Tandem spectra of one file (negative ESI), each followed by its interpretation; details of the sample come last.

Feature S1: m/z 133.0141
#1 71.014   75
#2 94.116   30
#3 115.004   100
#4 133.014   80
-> The ion is C4H5O5-. It comes off at 174 s. CE 40.
Peak formulas, by exact mass: 133.014: C4H5O5- (precursor); 115.004: C4H3O4- loss of H2O; 71.014: C3H3O2- loss of CH2O3

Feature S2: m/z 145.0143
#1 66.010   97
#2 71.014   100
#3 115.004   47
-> The ion is C5H5O5-. It comes off at 175 s. CE 40.
Peak formulas, by exact mass: 115.004: C4H3O4- loss of CH2O; 71.014: C3H3O2- loss of C2H2O3

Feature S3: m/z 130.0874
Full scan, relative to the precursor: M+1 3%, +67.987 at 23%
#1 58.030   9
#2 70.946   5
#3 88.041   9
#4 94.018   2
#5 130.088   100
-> The ion is C6H12NO2-. It comes off at 176 s. CE 20.
Peak formulas, by exact mass: 130.088: C6H12NO2- (precursor); 88.041: C3H6NO2- loss of C3H6; 58.030: C2H4NO- loss of C4H8O

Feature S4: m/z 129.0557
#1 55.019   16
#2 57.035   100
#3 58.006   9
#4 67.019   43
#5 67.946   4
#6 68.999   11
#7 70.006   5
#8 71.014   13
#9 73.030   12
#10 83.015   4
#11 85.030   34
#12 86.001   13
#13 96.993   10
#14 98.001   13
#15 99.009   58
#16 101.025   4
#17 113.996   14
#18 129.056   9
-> The ion is C6H9O3-. It comes off at 176 s. CE 30.
Peak formulas, by exact mass: 129.056: C6H9O3- (precursor); 99.009: C4H3O3- loss of C2H6; 85.030: C4H5O2- loss of C2H4O; 83.015: C4H3O2- loss of C2H6O; 73.030: C3H5O2- loss of C3H4O; 71.014: C3H3O2- loss of C3H6O; 68.999: C3HO2- loss of C3H8O; 67.019: C4H3O- loss of C2H6O2; 57.035: C3H5O- loss of C3H4O2; 55.019: C3H3O- loss of C3H6O2

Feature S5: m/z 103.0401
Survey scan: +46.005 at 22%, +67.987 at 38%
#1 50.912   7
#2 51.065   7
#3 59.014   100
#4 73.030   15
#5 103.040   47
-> The ion is C4H7O3-. It comes off at 177 s. CE 40.
Peak formulas, by exact mass: 103.040: C4H7O3- (precursor); 73.030: C3H5O2- loss of CH2O; 59.014: C2H3O2- loss of C2H4O

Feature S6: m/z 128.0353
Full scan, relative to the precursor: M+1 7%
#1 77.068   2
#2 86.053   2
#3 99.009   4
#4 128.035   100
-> The ion is C5H6NO3-. It comes off at 177 s. CE 20.
Peak formulas, by exact mass: 128.035: C5H6NO3- (precursor); 99.009: C4H3O3- loss of CH3N

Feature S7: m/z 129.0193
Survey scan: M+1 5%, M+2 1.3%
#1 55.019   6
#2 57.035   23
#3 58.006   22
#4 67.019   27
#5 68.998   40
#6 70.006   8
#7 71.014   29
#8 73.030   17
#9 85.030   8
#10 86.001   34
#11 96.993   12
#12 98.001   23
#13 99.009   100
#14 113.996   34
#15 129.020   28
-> The ion is C5H5O4-. It comes off at 178 s. CE 50.
Peak formulas, by exact mass: 129.020: C5H5O4- (precursor); 113.996: C4H2O4-•; 99.009: C4H3O3- loss of CH2O; 98.001: C4H2O3-•; 96.993: C4HO3- loss of CH4O; 85.030: C4H5O2- loss of CO2; 73.030: C3H5O2- loss of C2O2; 71.014: C3H3O2- loss of C2H2O2; 68.998: C3HO2- loss of C2H4O2; 67.019: C4H3O- loss of CH2O3; 57.035: C3H5O- loss of C2O3; 55.019: C3H3O- loss of C2H2O3

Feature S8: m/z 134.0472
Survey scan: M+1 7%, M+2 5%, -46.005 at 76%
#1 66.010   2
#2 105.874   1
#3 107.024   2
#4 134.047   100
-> The ion is C5H4N5-. It comes off at 179 s. CE 10.

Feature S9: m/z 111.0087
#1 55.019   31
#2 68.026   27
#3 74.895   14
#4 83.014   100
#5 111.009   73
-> C5H3O3-; most likely C5H4O3 as [M-H]-. No structure assigned. It comes off at 179 s. CE 30.
Peak formulas, by exact mass: 111.009: C5H3O3- (precursor); 83.014: C4H3O2- loss of CO; 55.019: C3H3O- loss of C2O2
Structure candidates for C5H4O3 [M-H]-, most likely first: 3-hydroxy-2H-pyran-2-one, O=c1occcc1O (13%); 2-hydroxyfuran-3-carbaldehyde, O=Cc1ccoc1O (6%); 5-hydroxyfuran-2-carbaldehyde, O=Cc1ccc(O)o1 (6%); 3-hydroxyfuran-2-carbaldehyde, O=Cc1occc1O (4%); 5-hydroxycyclopent-3-ene-1,2-dione, O=C1C=CC(O)C1=O (in silico) (4%); something else (67%)

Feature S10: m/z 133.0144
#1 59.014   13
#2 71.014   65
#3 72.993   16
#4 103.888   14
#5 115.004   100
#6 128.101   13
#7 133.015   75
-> The ion is C4H5O5-. It comes off at 180 s. CE 40.
Peak formulas, by exact mass: 133.015: C4H5O5- (precursor); 115.004: C4H3O4- loss of H2O; 72.993: C2HO3- loss of C2H4O2; 71.014: C3H3O2- loss of CH2O3; 59.014: C2H3O2- loss of C2H2O3

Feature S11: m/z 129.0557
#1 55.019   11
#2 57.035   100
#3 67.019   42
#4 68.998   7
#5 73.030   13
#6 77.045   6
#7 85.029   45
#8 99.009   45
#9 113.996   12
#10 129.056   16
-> The ion is C6H9O3-. It comes off at 182 s. CE 30.
Peak formulas, by exact mass: 129.056: C6H9O3- (precursor); 99.009: C4H3O3- loss of C2H6; 85.029: C4H5O2- loss of C2H4O; 73.030: C3H5O2- loss of C3H4O; 68.998: C3HO2- loss of C3H8O; 67.019: C4H3O- loss of C2H6O2; 57.035: C3H5O- loss of C3H4O2; 55.019: C3H3O- loss of C3H6O2

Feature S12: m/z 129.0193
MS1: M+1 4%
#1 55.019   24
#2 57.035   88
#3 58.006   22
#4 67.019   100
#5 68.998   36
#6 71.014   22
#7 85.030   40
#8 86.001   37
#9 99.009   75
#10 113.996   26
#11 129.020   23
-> The ion is C5H5O4-. It comes off at 183 s. CE 50.
Peak formulas, by exact mass: 129.020: C5H5O4- (precursor); 113.996: C4H2O4-•; 99.009: C4H3O3- loss of CH2O; 85.030: C4H5O2- loss of CO2; 71.014: C3H3O2- loss of C2H2O2; 68.998: C3HO2- loss of C2H4O2; 67.019: C4H3O- loss of CH2O3; 57.035: C3H5O- loss of C2O3; 55.019: C3H3O- loss of C2H2O3

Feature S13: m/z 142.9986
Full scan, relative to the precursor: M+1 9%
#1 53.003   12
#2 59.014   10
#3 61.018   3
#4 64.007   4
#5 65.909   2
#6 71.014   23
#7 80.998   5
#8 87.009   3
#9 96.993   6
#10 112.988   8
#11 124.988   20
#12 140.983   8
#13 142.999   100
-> The ion is C5H3O5-. It comes off at 184 s. CE 40.
Peak formulas, by exact mass: 142.999: C5H3O5- (precursor); 112.988: C4HO4- loss of CH2O; 96.993: C4HO3- loss of CH2O2; 87.009: C3H3O3- loss of C2O2; 80.998: C4HO2- loss of CH2O3; 71.014: C3H3O2- loss of C2O3; 59.014: C2H3O2- loss of C3O3; 53.003: C3HO- loss of C2H2O4

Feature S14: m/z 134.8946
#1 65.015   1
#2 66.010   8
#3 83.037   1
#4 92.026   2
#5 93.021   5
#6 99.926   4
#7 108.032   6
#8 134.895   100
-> Unknown. It comes off at 184 s. CE 40.

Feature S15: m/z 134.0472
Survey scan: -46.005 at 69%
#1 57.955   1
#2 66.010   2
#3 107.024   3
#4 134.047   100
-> The ion is C5H4N5-. It comes off at 184 s. CE 10.

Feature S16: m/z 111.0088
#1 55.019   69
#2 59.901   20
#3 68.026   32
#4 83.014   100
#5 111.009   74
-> C5H3O3-; most likely C5H4O3 as [M-H]-. No structure assigned. It comes off at 184 s. CE 30.
Peak formulas, by exact mass: 111.009: C5H3O3- (precursor); 83.014: C4H3O2- loss of CO; 55.019: C3H3O- loss of C2O2
Structure candidates for C5H4O3 [M-H]-, most likely first: 3-hydroxy-2H-pyran-2-one, O=c1occcc1O (13%); 2-hydroxyfuran-3-carbaldehyde, O=Cc1ccoc1O (6%); 5-hydroxyfuran-2-carbaldehyde, O=Cc1ccc(O)o1 (6%); 3-hydroxyfuran-2-carbaldehyde, O=Cc1occc1O (4%); 5-hydroxycyclopent-3-ene-1,2-dione, O=C1C=CC(O)C1=O (in silico) (4%); something else (67%)

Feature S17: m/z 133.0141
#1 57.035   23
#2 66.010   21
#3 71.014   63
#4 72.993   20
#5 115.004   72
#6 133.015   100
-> The ion is C4H5O5-. It comes off at 185 s. CE 40.
Peak formulas, by exact mass: 133.015: C4H5O5- (precursor); 115.004: C4H3O4- loss of H2O; 72.993: C2HO3- loss of C2H4O2; 71.014: C3H3O2- loss of CH2O3

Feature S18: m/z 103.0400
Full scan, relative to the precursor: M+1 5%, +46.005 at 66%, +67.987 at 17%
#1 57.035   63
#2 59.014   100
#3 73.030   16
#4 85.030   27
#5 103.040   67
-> The ion is C4H7O3-. It comes off at 187 s. CE 40.
Peak formulas, by exact mass: 103.040: C4H7O3- (precursor); 85.030: C4H5O2- loss of H2O; 73.030: C3H5O2- loss of CH2O; 59.014: C2H3O2- loss of C2H4O; 57.035: C3H5O- loss of CH2O2

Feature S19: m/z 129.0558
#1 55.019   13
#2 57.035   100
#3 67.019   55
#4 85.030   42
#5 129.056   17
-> The ion is C6H9O3-. It comes off at 187 s. CE 30.
Peak formulas, by exact mass: 129.056: C6H9O3- (precursor); 85.030: C4H5O2- loss of C2H4O; 67.019: C4H3O- loss of C2H6O2; 57.035: C3H5O- loss of C3H4O2; 55.019: C3H3O- loss of C3H6O2

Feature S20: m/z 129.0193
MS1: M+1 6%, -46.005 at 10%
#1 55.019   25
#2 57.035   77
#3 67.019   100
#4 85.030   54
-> The ion is C5H5O4-. It comes off at 188 s. CE 50.
Peak formulas, by exact mass: 85.030: C4H5O2- loss of CO2; 67.019: C4H3O- loss of CH2O3; 57.035: C3H5O- loss of C2O3; 55.019: C3H3O- loss of C2H2O3

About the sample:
MS platform: Thermo Orbitrap Exploris 120
Run type: pooled QC
Run details: material: Colon; chromatography: HILIC; Premier ZHILIC column (2.1 × 100 mm, 1.7 μm)
Study: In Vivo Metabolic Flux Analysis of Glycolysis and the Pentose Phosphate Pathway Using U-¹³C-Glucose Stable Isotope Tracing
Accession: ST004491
